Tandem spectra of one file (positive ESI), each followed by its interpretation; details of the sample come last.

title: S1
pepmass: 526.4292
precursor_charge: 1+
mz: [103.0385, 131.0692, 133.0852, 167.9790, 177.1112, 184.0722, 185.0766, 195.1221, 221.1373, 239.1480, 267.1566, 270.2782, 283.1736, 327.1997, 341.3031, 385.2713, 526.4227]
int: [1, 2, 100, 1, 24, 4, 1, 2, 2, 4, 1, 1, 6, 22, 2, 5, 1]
Likely formula C27H56O8 ([M+NH4]+, ion C27H60NO8+). It comes off at 18.1 min.
Possible structures for C27H56O8 [M+NH4]+ (probability): CCCCCCCCCCCCCOCCOCCOCCOCCOCCOCCOCCO, p=0.17; CCCCCCCCCCCC(C)OCCOCCOCCOCCOCCOCCOCCO (in silico), p=0.09; something else, p=0.74

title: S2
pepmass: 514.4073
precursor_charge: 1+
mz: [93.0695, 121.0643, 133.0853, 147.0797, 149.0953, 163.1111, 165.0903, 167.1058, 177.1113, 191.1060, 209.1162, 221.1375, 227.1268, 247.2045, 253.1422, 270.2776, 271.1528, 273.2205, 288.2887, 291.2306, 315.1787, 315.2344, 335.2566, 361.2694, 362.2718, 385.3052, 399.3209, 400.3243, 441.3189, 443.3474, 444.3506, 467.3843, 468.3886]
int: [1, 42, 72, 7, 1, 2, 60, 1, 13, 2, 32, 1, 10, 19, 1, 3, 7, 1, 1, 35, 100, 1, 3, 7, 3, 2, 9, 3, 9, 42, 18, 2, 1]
Likely formula C29H52O6 ([M+NH4]+, ion C29H56NO6+). It comes off at 20.9 min.

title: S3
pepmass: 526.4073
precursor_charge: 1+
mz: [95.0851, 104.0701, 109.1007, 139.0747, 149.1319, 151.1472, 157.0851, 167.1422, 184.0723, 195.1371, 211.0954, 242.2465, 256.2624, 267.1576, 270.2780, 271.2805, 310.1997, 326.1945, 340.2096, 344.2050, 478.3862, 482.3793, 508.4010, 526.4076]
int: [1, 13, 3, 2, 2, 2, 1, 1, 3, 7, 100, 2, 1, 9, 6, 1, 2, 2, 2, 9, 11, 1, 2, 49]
Fragment formulas: 478.3862 C29H52NO4+, 211.0954 C11H15O4+. Level 4: C30H56NO6+. It comes off at 20.9 min.

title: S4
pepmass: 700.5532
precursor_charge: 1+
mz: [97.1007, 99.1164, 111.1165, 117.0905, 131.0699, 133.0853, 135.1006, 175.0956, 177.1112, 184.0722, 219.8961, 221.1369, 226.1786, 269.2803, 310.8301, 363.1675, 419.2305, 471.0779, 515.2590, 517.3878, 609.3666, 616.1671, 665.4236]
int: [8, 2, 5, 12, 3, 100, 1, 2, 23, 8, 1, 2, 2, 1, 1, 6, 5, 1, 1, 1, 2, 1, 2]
Likely formula C36H74O11 ([M+NH4]+, ion C36H78NO11+). Class: Organooxygen compounds. It comes off at 22.8 min.
Possible structures for C36H74O11 [M+NH4]+ (probability): CCCCCCCCCCCCCCCCOCCOCCOCCOCCOCCOCCOCCOCCOCCOCCO, p=0.50; something else, p=0.50

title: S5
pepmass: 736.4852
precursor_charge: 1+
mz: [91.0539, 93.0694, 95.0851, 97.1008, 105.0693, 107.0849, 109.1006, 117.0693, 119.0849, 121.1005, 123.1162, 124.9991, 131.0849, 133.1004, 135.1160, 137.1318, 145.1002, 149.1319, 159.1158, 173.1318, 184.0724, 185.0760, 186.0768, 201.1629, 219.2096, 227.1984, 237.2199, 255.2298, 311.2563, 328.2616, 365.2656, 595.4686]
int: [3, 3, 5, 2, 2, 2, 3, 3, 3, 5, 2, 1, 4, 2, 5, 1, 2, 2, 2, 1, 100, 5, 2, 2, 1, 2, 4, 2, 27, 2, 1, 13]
Assigned ions: 311.2563 C19H35O3+, 184.0724 C5H15NO4P+, 95.0851 C7H11+. Composition C41H71NO8P+; not identified further. It comes off at 32.2 min.

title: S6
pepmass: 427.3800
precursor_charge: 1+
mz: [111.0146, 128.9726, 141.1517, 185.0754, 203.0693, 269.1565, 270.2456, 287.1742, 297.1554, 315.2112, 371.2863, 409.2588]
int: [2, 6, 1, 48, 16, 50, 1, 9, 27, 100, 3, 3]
Unknown. It comes off at 32.7 min.

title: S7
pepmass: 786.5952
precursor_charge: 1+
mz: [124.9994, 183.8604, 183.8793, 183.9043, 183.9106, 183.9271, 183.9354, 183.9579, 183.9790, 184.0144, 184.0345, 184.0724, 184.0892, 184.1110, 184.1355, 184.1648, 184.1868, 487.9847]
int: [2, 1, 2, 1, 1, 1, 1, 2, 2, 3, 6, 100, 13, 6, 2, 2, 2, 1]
Fragments are those of a phosphatidylcholine. Mass fits PC 36:2, C44H84NO8P, as [M+H]+. It comes off at 42.8 min.

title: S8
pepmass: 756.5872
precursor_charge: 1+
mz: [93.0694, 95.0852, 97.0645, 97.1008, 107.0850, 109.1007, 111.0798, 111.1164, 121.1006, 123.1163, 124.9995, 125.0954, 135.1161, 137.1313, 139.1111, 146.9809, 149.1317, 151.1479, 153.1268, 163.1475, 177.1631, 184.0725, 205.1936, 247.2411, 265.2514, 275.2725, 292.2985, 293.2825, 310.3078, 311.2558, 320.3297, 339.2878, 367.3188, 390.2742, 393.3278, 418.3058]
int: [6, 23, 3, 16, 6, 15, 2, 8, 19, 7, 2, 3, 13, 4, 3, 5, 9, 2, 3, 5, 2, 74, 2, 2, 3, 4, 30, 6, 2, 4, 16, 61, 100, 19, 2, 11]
Fragment formulas: 367.3188 C23H43O3+, 184.0725 C5H15NO4P+. Composition C43H83NO7P+; not identified further. Class: Glycerophospholipids. It comes off at 52.8 min.

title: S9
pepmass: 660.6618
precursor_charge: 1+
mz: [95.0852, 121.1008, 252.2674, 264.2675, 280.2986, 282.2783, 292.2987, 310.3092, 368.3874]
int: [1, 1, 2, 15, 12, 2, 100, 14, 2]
Composition C44H86NO2+; not identified further. Class: Sphingolipids. It comes off at 63.0 min.

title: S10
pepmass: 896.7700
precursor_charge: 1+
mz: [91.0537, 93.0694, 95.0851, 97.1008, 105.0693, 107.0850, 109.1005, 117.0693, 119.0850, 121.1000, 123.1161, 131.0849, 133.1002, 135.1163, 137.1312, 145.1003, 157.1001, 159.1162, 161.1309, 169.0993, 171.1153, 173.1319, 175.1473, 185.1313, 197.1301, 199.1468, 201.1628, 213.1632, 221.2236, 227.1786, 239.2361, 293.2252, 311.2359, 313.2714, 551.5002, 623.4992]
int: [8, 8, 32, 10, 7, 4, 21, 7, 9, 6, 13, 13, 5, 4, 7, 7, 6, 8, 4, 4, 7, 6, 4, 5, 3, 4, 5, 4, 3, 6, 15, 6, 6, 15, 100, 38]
Likely formula C57H98O6 ([M+NH4]+, ion C57H102NO6+). Class: Glycerolipids. It comes off at 67.3 min.

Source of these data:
Organism: Homo sapiens
Instrument: LTQ Orbitrap Velos
Preparation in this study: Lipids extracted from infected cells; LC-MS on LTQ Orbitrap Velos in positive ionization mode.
Strain: 2B4
Method: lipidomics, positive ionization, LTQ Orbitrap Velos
Material: cells
Time: 36 h post-infection
Dose: MOI 5
Treatment: icSARS-CoV delta ORF6 mutant infection
Study: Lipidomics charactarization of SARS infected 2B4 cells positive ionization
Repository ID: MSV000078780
